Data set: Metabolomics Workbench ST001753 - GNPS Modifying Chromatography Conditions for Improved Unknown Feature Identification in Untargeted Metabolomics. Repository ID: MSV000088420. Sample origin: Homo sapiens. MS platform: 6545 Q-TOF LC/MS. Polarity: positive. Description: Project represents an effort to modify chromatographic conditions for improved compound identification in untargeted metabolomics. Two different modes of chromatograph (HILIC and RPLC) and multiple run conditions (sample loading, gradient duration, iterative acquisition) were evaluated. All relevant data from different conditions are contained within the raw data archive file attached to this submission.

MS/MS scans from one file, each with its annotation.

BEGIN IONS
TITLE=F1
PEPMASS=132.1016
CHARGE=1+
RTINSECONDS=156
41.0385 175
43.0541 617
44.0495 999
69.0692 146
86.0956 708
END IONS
Tentative: Leucine (C6H13NO2, [M+H]+), CC(C)CC(N)C(=O)O, or a close isomer. Alternative with the same formula: Norleucine (CCCCC(N)C(=O)O).
Assigned peaks: 41.0385 C3H5+ (C3H9NO2 lost); 43.0541 C3H7+ (C3H7NO2 lost); 44.0495 C2H6N+ (C4H8O2 lost); 69.0692 C5H9+ (CH5NO2 lost); 86.0956 C5H12N+ (CH2O2 lost)

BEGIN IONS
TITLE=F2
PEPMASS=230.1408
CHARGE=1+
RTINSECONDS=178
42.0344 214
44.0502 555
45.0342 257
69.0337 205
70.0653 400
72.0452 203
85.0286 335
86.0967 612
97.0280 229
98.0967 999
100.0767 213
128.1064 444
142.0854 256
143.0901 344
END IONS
Composition C11H20NO4+; not identified further.
Assigned peaks: 42.0344 C2H4N+; 44.0502 C2H6N+; 45.0342 C2H5O+; 69.0337 C4H5O+; 70.0653 C4H8N+; 72.0452 C3H6NO+; 85.0286 C4H5O2+; 86.0967 C5H12N+; 97.0280 C5H5O2+; 98.0967 C6H12N+; 100.0767 C5H10NO+; 128.1064 C7H14NO+; 142.0854 C7H12NO2+ (C4H8O2 lost)

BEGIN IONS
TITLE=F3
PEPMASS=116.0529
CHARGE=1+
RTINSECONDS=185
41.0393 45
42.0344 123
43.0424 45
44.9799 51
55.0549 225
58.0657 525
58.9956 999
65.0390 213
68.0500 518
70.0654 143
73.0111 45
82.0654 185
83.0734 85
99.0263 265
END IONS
Likely formula C5H9NS ([M+H]+, ion C5H10NS+).
Assigned peaks: 41.0393 C3H5+ (C2H5NS lost); 42.0344 C2H4N+ (C3H6S lost); 44.9799 CHS+ (C4H9N lost); 55.0549 C4H7+ (CH3NS lost); 58.0657 C3H8N+ (C2H2S lost); 58.9956 C2H3S+ (C3H7N lost); 65.0390 C5H5+ (H5NS lost); 68.0500 C4H6N+ (CH4S lost); 70.0654 C4H8N+ (CH2S lost); 73.0111 C3H5S+ (C2H5N lost); 82.0654 C5H8N+ (H2S lost); 99.0263 C5H7S+ (NH3 lost)

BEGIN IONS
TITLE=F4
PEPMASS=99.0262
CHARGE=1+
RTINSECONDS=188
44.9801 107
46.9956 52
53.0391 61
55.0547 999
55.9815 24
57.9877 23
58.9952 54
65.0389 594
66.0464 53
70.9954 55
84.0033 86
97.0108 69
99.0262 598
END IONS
Composition C5H7S+; not identified further. Co-elutes with F3, which gives this ion as a fragment: possibly formed in the source.
Assigned peaks: 44.9801 CHS+ (C4H6 lost); 46.9956 CH3S+ (C4H4 lost); 53.0391 C4H5+ (CH2S lost); 55.0547 C4H7+ (CS lost); 58.9952 C2H3S+ (C3H4 lost); 65.0389 C5H5+ (H2S lost); 70.9954 C3H3S+ (C2H4 lost); 99.0262 C5H7S+ precursor

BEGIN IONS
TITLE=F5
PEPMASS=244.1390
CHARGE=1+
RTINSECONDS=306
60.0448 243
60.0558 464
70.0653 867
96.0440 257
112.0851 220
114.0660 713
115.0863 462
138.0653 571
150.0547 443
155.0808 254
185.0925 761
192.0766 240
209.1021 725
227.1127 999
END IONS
Composition C9H18N5O3+; not identified further.
Assigned peaks: 60.0448 C2H6NO+; 70.0653 C4H8N+; 96.0440 C5H6NO+; 114.0660 C4H8N3O+; 115.0863 C5H11N2O+; 138.0653 C6H8N3O+; 155.0808 C7H11N2O2+ (C2H7N3O lost); 185.0925 C8H13N2O3+ (CH5N3 lost); 209.1021 C9H13N4O2+ (H2O + NH3 lost); 227.1127 C9H15N4O3+ (NH3 lost)

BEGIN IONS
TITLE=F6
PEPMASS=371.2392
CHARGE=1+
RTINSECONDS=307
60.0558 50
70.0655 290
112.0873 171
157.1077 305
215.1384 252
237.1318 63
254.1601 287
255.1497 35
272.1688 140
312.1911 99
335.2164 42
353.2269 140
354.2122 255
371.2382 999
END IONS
Likely formula C16H30N6O4 ([M+H]+, ion C16H31N6O4+).
Assigned peaks: 70.0655 C4H8N+; 112.0873 C5H10N3+; 157.1077 C6H13N4O+; 215.1384 C10H19N2O3+; 237.1318 C6H17N6O4+; 254.1601 C11H20N5O2+; 272.1688 C11H22N5O3+ (C5H9NO lost); 312.1911 C15H26N3O4+ (CH5N3 lost); 335.2164 C16H27N6O2+ (2 H2O lost); 353.2269 C16H29N6O3+ (H2O lost); 354.2122 C16H28N5O4+ (NH3 lost); 371.2382 C16H31N6O4+ precursor
Chance of each structure for C16H30N6O4 [M+H]+: Arg-Pro-Val, CC(C)C(NC(=O)C1CCCN1C(=O)C(N)CCCN=C(N)N)C(=O)O (47%); something else (53%)

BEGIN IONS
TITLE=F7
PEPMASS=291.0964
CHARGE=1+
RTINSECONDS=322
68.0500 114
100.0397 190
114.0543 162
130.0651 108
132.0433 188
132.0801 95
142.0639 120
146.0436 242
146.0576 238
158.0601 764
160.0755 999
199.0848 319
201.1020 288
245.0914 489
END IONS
Likely formula C14H14N2O5 ([M+H]+, ion C14H15N2O5+).
Assigned peaks: 68.0500 C4H6N+; 100.0397 C4H6NO2+; 114.0543 C5H8NO2+; 130.0651 C9H8N+; 132.0433 C8H6NO+; 132.0801 C9H10N+; 142.0639 C10H8N+; 146.0436 C5H8NO4+; 158.0601 C10H8NO+; 160.0755 C10H10NO+; 199.0848 C12H11N2O+ (C2H4O4 lost); 201.1020 C12H13N2O+ (C2H2O4 lost); 245.0914 C13H13N2O3+ (CH2O2 lost)

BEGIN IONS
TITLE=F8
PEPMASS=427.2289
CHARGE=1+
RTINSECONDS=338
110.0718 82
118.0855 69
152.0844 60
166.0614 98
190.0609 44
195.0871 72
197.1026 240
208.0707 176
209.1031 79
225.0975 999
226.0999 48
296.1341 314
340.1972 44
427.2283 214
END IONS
Likely formula C18H30N6O6 ([M+H]+, ion C18H31N6O6+). Class: Polypeptides.
Assigned peaks: 110.0718 C5H8N3+; 118.0855 C5H12NO2+; 166.0614 C7H8N3O2+; 190.0609 C9H8N3O2+; 208.0707 C9H10N3O3+; 225.0975 C9H13N4O3+; 296.1341 C12H18N5O4+; 340.1972 C15H26N5O4+ (C3H5NO2 lost); 427.2283 C18H31N6O6+ precursor
Chance of each structure for C18H30N6O6 [M+H]+: CC(C)CC(NC(=O)C(C)NC(=O)C(Cc1cnc[nH]1)NC(=O)C(N)CO)C(=O)O (in silico) (9%); CCC(C)C(NC(=O)C(C)NC(=O)C(Cc1cnc[nH]1)NC(=O)C(N)CO)C(=O)O (in silico) (3%); something else (88%)

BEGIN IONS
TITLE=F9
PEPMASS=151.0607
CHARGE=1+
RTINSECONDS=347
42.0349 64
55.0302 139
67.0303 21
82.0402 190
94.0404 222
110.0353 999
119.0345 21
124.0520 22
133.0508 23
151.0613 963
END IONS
Composition C6H7N4O+; not identified further.
Assigned peaks: 42.0349 C2H4N+; 55.0302 C2H3N2+ (C4H4N2O lost); 82.0402 C3H4N3+ (C3H3NO lost); 94.0404 C4H4N3+ (C2H3NO lost); 110.0353 C4H4N3O+ (C2H3N lost); 151.0613 C6H7N4O+ precursor

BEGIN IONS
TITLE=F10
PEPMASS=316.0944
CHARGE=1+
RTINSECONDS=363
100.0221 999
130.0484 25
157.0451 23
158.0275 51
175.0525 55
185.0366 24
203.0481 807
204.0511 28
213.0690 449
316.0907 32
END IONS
Likely formula C12H17N3O5S ([M+H]+, ion C12H18N3O5S+).
Assigned peaks: 100.0221 C4H6NS+; 158.0275 C6H8NO2S+; 175.0525 C6H11N2O2S+; 203.0481 C7H11N2O3S+; 213.0690 C9H13N2O2S+

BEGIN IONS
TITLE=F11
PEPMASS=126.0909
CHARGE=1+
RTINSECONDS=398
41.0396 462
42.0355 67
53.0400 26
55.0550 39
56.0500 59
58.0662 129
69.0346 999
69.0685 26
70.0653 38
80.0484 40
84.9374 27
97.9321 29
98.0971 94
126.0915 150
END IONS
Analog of N-Vinyl-2-pyrrolidone (C=CN1CCCC1=O); mass difference +14.0157, +CH2. Formula C7H11NO, [M+H]+. Suggests one more CH2 (methylated form or homolog). The scaffold is a hypothesis.
Assigned peaks: 41.0396 C3H5+ (C4H7NO lost); 55.0550 C4H7+ (C3H5NO lost); 56.0500 C3H6N+ (C4H6O lost); 58.0662 C3H8N+ (C4H4O lost); 69.0346 C4H5O+ (C3H7N lost); 69.0685 C5H9+ (C2H3NO lost); 70.0653 C4H8N+ (C3H4O lost); 98.0971 C6H12N+ (CO lost); 126.0915 C7H12NO+ precursor

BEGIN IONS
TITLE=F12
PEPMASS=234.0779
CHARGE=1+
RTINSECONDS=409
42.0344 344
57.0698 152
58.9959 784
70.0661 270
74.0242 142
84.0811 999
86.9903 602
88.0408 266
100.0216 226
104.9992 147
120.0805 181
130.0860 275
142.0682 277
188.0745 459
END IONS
Likely formula C9H15NO4S ([M+H]+, ion C9H16NO4S+).
Assigned peaks: 42.0344 C2H4N+; 57.0698 C4H9+; 58.9959 C2H3S+; 70.0661 C4H8N+; 74.0242 C2H4NO2+; 84.0811 C5H10N+; 86.9903 C3H3OS+; 100.0216 C4H6NS+; 104.9992 C3H5O2S+; 120.0805 C8H10N+; 130.0860 C6H12NO2+; 142.0682 C7H12NS+ (C2H4O4 lost); 188.0745 C8H14NO2S+ (CH2O2 lost)
Chance of each structure for C9H15NO4S [M+H]+: CC(C)CC1(C(=O)O)NC(C(=O)O)CS1 (in silico) (17%); CC(C)CC1NC(C(=O)O)C(C(=O)O)S1 (in silico) (4%); something else (79%)

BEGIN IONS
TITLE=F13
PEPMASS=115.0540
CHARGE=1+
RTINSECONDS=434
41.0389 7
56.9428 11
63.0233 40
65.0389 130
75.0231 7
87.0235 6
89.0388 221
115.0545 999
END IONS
Composition C9H7+; not identified further.
Assigned peaks: 63.0233 C5H3+ (C4H4 lost); 65.0389 C5H5+ (C4H2 lost); 89.0388 C7H5+ (C2H2 lost); 115.0545 C9H7+ precursor

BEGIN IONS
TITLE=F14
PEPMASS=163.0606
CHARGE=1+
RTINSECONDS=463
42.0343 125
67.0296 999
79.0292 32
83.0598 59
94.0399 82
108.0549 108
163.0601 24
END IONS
Composition C7H7N4O+; not identified further.
Assigned peaks: 42.0343 C2H4N+; 67.0296 C3H3N2+ (C4H4N2O lost); 94.0399 C4H4N3+ (C3H3NO lost); 108.0549 C5H6N3+ (C2HNO lost); 163.0601 C7H7N4O+ precursor
Chance of each structure: Theobromine, Cn1cnc2c1c(=O)[nH]c(=O)n2C as [M+H-H2O]+ (30%); 1,3-dimethyl-2-oxoimidazole-4,5-dicarbonitrile, Cn1c(C#N)c(C#N)n(C)c1=O as [M+H]+ (5%); 1-methylpteridin-4-one, Cn1cnc(=O)c2nccnc21 as [M+H]+ (4%); something else (61%)

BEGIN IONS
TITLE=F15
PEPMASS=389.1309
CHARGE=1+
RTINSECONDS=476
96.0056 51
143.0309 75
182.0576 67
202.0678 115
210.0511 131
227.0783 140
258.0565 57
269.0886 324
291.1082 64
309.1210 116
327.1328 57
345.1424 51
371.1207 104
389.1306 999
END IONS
Likely formula C17H22N2O7 ([M+Na]+, ion C17H22N2NaO7+).
Assigned peaks: 96.0056 C2H3NNaO2+; 182.0576 C10H9NNaO+; 202.0678 C6H13NNaO5+; 210.0511 C11H9NNaO2+; 227.0783 C11H12N2NaO2+; 258.0565 C8H13NNaO7+; 269.0886 C13H14N2NaO3+; 309.1210 C16H18N2NaO3+ (CH4O4 lost); 327.1328 C16H20N2NaO4+ (CH2O3 lost); 345.1424 C16H22N2NaO5+ (CO2 lost); 371.1207 C17H20N2NaO6+ (H2O lost); 389.1306 C17H22N2NaO7+ precursor
Chance of each structure for C17H22N2O7 [M+Na]+: O=CC(NC(Cc1c[nH]c2ccccc12)C(=O)O)C(O)C(O)C(O)CO (in silico) (12%); O=C(O)C(CC1=C2C=CC=CC2N=C1)NCC1(O)OCC(O)C(O)C1O (10%); O=C(O)C(Cc1c[nH]c2ccccc12)NCC(=O)C(O)C(O)C(O)CO (3%); something else (75%)

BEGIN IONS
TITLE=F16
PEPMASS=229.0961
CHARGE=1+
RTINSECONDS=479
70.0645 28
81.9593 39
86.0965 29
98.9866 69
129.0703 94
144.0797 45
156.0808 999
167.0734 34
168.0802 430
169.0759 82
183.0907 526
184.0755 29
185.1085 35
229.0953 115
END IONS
Composition C13H13N2O2+; not identified further.
Assigned peaks: 129.0703 C10H9+; 144.0797 C10H10N+ (C3H3NO2 lost); 156.0808 C11H10N+ (C2H3NO2 lost); 168.0802 C12H10N+ (CH3NO2 lost); 169.0759 C11H9N2+ (C2H4O2 lost); 183.0907 C12H11N2+ (CH2O2 lost); 229.0953 C13H13N2O2+ precursor

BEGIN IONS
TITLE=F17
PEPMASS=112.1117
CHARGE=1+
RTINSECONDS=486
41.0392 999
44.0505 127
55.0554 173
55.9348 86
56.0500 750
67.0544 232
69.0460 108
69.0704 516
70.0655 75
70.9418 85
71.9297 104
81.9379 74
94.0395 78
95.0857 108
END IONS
Likely formula C7H13N ([M+H]+, ion C7H14N+).
Assigned peaks: 41.0392 C3H5+ (C4H9N lost); 44.0505 C2H6N+ (C5H8 lost); 55.0554 C4H7+ (C3H7N lost); 56.0500 C3H6N+ (C4H8 lost); 67.0544 C5H7+ (C2H7N lost); 69.0704 C5H9+ (C2H5N lost); 70.0655 C4H8N+ (C3H6 lost); 95.0857 C7H11+ (NH3 lost)

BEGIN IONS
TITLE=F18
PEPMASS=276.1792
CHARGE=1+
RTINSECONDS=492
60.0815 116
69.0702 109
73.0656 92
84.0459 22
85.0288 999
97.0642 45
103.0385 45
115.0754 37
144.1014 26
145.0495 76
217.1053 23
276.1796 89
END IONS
Fragments are those of a acylcarnitine. Mass fits CAR 6:0;O, C13H25NO5, as [M+H]+. The places of the oxygens and of any double bond are not determined.
Assigned peaks: 60.0815 C3H10N+; 69.0702 C5H9+; 73.0656 C4H9O+; 85.0288 C4H5O2+; 97.0642 C6H9O+; 103.0385 C4H7O3+; 145.0495 C6H9O4+; 276.1796 C13H26NO5+ precursor

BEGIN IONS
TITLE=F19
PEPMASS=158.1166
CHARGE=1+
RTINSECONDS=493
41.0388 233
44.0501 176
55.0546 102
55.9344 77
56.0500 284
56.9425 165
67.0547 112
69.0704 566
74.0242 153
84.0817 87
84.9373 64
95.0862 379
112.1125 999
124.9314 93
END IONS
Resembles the [M+H-H2O]+ spectrum of 2-amino-3-hydroxynonanoic acid (CCCCCCC(O)C(N)C(=O)O, m/z 172.1332); the precursor differs by -CH2. That gives C8H16NO2+. Treat the relationship as a lead only.
Assigned peaks: 41.0388 C3H5+; 44.0501 C2H6N+; 55.0546 C4H7+; 56.0500 C3H6N+; 67.0547 C5H7+ (C3H9NO2 lost); 69.0704 C5H9+ (C3H7NO2 lost); 74.0242 C2H4NO2+ (C6H12 lost); 84.0817 C5H10N+ (C3H6O2 lost); 95.0862 C7H11+ (CH5NO2 lost); 112.1125 C7H14N+ (CH2O2 lost)

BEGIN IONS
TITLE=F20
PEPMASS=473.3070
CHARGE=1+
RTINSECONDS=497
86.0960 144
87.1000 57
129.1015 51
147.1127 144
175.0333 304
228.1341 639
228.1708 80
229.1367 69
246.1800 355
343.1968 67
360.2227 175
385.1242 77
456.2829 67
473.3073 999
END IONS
Likely formula C21H40N6O6 ([M+H]+, ion C21H41N6O6+). Class: Polypeptides.
Assigned peaks: 86.0960 C5H12N+; 129.1015 C6H13N2O+; 147.1127 C6H15N2O2+; 228.1341 C10H18N3O3+; 228.1708 C11H22N3O2+; 246.1800 C11H24N3O3+; 343.1968 C15H27N4O5+; 360.2227 C15H30N5O5+; 456.2829 C21H38N5O6+ (NH3 lost); 473.3073 C21H41N6O6+ precursor
Chance of each structure for C21H40N6O6 [M+H]+: CCC(C)C(N)C(=O)NC(CC(N)=O)C(=O)NC(C(=O)NC(CCCCN)C(=O)O)C(C)C (in silico) (17%); something else (83%)

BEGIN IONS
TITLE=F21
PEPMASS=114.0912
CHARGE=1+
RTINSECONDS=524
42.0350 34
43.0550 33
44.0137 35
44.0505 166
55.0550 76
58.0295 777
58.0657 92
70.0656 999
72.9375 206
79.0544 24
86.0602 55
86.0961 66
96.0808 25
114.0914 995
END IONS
Likely formula C6H11NO ([M+H]+, ion C6H12NO+).
Assigned peaks: 44.0505 C2H6N+ (C4H6O lost); 55.0550 C4H7+ (C2H5NO lost); 58.0295 C2H4NO+ (C4H8 lost); 58.0657 C3H8N+ (C3H4O lost); 70.0656 C4H8N+ (C2H4O lost); 86.0602 C4H8NO+ (C2H4 lost); 86.0961 C5H12N+ (CO lost); 114.0914 C6H12NO+ precursor

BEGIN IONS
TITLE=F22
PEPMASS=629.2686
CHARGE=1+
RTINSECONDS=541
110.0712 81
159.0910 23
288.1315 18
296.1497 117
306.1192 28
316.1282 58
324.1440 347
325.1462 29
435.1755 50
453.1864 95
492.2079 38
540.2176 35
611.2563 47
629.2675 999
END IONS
Likely formula C28H36N8O9 ([M+H]+, ion C28H37N8O9+).
Assigned peaks: 110.0712 C5H8N3+; 159.0910 C10H11N2+; 540.2176 C25H30N7O7+ (C3H7NO2 lost); 611.2563 C28H35N8O8+ (H2O lost); 629.2675 C28H37N8O9+ precursor
Chance of each structure for C28H36N8O9 [M+H]+: CC(NC(=O)C(CO)NC(=O)C(CCC(=O)O)NC(=O)C(Cc1c[nH]c2ccccc12)NC(=O)C(N)Cc1cnc[nH]1)C(=O)O (in silico) (22%); something else (78%)

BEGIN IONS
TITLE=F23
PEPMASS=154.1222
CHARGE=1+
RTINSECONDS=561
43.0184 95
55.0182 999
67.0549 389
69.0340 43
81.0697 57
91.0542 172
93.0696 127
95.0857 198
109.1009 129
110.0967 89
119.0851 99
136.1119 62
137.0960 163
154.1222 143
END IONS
[M+H-H2O]+ of gabapentin (C9H17NO2); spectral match. NCC1(CC(=O)O)CCCCC1.
Assigned peaks: 55.0182 C3H3O+ (C6H13N lost); 67.0549 C5H7+ (C4H9NO lost); 81.0697 C6H9+ (C3H7NO lost); 91.0542 C7H7+ (C2H9NO lost); 93.0696 C7H9+ (C2H7NO lost); 95.0857 C7H11+ (C2H5NO lost); 109.1009 C8H13+ (CH3NO lost); 110.0967 C7H12N+ (C2H4O lost); 119.0851 C9H11+ (H2O + NH3 lost); 136.1119 C9H14N+ (H2O lost); 137.0960 C9H13O+ (NH3 lost); 154.1222 C9H16NO+ precursor

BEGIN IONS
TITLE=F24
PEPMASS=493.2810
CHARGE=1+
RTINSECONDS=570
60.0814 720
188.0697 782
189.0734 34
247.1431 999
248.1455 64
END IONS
Composition C28H37N4O4+; not identified further.
Assigned peaks: 60.0814 C3H10N+; 188.0697 C11H10NO2+; 247.1431 C14H19N2O2+

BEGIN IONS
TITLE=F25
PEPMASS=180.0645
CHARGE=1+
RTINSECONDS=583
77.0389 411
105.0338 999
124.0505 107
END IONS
Composition C9H10NO3+; not identified further.
Assigned peaks: 77.0389 C6H5+; 105.0338 C7H5O+ (C2H5NO2 lost)

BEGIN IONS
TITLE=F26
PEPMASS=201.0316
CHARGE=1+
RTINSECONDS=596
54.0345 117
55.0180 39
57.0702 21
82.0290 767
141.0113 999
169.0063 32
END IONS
Likely formula C7H8N2O3S ([M+H]+, ion C7H9N2O3S+).
Assigned peaks: 54.0345 C3H4N+; 82.0290 C4H4NO+; 141.0113 C5H5N2OS+ (C2H4O2 lost)
Chance of each structure for C7H8N2O3S [M+H]+: methyl 2-(4-oxo-2-sulfanylidenepyrimidin-1-yl)acetate, COC(=O)Cn1ccc(=O)[nH]c1=S (8%); methyl 2-(4-oxo-2-sulfanylidene-1H-pyrimidin-5-yl)acetate, COC(=O)Cc1c[nH]c(=S)[nH]c1=O (7%); something else (85%)

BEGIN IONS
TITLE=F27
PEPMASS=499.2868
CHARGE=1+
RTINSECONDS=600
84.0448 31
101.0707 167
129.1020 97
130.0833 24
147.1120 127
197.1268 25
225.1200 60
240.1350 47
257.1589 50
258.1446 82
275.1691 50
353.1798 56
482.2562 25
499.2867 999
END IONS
Likely formula C22H38N6O7 ([M+H]+, ion C22H39N6O7+).
Assigned peaks: 84.0448 C4H6NO+; 101.0707 C4H9N2O+; 129.1020 C6H13N2O+; 147.1120 C6H15N2O2+; 225.1200 C6H17N4O5+; 240.1350 C11H18N3O3+; 257.1589 C11H21N4O3+; 258.1446 C11H20N3O4+; 275.1691 C11H23N4O4+; 482.2562 C22H36N5O7+ (NH3 lost); 499.2867 C22H39N6O7+ precursor
Chance of each structure for C22H38N6O7 [M+H]+: CC(C)CC(NC(=O)C1CCC(=O)N1)C(=O)NC(CCC(N)=O)C(=O)NC(CCCCN)C(=O)O (in silico) (9%); CCC(C)C(NC(=O)C1CCC(=O)N1)C(=O)NC(CCC(N)=O)C(=O)NC(CCCCN)C(=O)O (in silico) (8%); something else (83%)

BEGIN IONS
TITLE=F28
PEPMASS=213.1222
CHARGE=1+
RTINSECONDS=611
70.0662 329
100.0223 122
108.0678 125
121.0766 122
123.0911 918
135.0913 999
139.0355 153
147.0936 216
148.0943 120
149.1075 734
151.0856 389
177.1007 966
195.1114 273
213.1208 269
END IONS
Likely formula C10H16N2O3 ([M+H]+, ion C10H17N2O3+). Class: Diazines.
Assigned peaks: 70.0662 C4H8N+; 121.0766 C7H9N2+ (C3H8O3 lost); 123.0911 C7H11N2+ (C3H6O3 lost); 135.0913 C8H11N2+ (C2H6O3 lost); 149.1075 C9H13N2+ (CH2O2 + H2O lost); 151.0856 C8H11N2O+ (C2H6O2 lost); 177.1007 C10H13N2O+ (2 H2O lost); 195.1114 C10H15N2O2+ (H2O lost); 213.1208 C10H17N2O3+ precursor
Chance of each structure for C10H16N2O3 [M+H]+: Cc1cnc(C)c(CC(O)C(O)CO)n1 (in silico) (8%); 4-(5,6-dimethylpyrazin-2-yl)butane-1,2,3-triol, Cc1ncc(CC(O)C(O)CO)nc1C (7%); Cc1cnc(CC(O)C(O)CO)c(C)n1 (in silico) (4%); something else (81%)

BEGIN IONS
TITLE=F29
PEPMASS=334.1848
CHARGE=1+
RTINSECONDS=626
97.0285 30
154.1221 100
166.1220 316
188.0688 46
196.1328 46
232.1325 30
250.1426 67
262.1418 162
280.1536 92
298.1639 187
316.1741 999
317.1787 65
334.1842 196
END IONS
Likely formula C15H27NO7 ([M+H]+, ion C15H28NO7+).
Assigned peaks: 154.1221 C9H16NO+; 166.1220 C10H16NO+; 196.1328 C11H18NO2+; 250.1426 C14H20NO3+ (CH8O4 lost); 262.1418 C15H20NO3+ (H8O4 lost); 280.1536 C15H22NO4+ (3 H2O lost); 298.1639 C15H24NO5+ (2 H2O lost); 316.1741 C15H26NO6+ (H2O lost); 334.1842 C15H28NO7+ precursor

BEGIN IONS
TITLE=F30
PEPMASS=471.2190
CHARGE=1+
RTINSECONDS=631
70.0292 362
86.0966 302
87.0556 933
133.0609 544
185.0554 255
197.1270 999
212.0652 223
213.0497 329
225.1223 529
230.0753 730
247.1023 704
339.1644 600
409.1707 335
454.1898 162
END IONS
Composition C19H31N6O8+; not identified further.
Assigned peaks: 70.0292 C3H4NO+; 86.0966 C5H12N+; 87.0556 C3H7N2O+; 133.0609 C4H9N2O3+; 197.1270 C10H17N2O2+; 212.0652 C8H10N3O4+; 225.1223 C11H17N2O3+; 247.1023 C8H15N4O5+; 409.1707 C18H25N4O7+ (CH6N2O lost); 454.1898 C19H28N5O8+ (NH3 lost)

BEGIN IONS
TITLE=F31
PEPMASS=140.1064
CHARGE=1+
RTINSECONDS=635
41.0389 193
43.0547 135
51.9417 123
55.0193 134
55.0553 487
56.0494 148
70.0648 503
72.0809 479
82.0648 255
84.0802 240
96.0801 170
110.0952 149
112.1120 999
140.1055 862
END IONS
Composition C8H14NO+; not identified further.
Assigned peaks: 41.0389 C3H5+ (C5H9NO lost); 43.0547 C3H7+ (C5H7NO lost); 55.0553 C4H7+ (C4H7NO lost); 56.0494 C3H6N+ (C5H8O lost); 70.0648 C4H8N+ (C4H6O lost); 72.0809 C4H10N+ (C4H4O lost); 82.0648 C5H8N+ (C3H6O lost); 84.0802 C5H10N+ (C3H4O lost); 96.0801 C6H10N+ (C2H4O lost); 110.0952 C7H12N+ (CH2O lost); 112.1120 C7H14N+ (CO lost); 140.1055 C8H14NO+ precursor

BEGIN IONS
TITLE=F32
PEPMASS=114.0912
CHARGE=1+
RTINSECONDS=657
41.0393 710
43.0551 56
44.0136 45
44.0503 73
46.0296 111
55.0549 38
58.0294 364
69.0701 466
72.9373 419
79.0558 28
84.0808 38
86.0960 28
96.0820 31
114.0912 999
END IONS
Likely formula C6H11NO ([M+H]+, ion C6H12NO+).
Assigned peaks: 41.0393 C3H5+ (C3H7NO lost); 43.0551 C3H7+ (C3H5NO lost); 44.0136 CH2NO+ (C5H10 lost); 44.0503 C2H6N+ (C4H6O lost); 46.0296 CH4NO+ (C5H8 lost); 55.0549 C4H7+ (C2H5NO lost); 58.0294 C2H4NO+ (C4H8 lost); 69.0701 C5H9+ (CH3NO lost); 84.0808 C5H10N+ (CH2O lost); 96.0820 C6H10N+ (H2O lost); 114.0912 C6H12NO+ precursor
Chance of each structure for C6H11NO [M+H]+: N-Formylpiperidine, O=CN1CCCCC1 (28%); Caprolactam, OC1=NCCCCC1 (12%); something else (60%)

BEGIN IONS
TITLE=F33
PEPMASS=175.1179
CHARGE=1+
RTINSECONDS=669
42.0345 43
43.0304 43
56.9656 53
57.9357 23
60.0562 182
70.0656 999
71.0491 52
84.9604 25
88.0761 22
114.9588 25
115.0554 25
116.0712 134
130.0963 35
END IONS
Composition C6H15N4O2+; not identified further.
Assigned peaks: 42.0345 C2H4N+; 70.0656 C4H8N+; 71.0491 C4H7O+; 116.0712 C5H10NO2+ (CH5N3 lost)
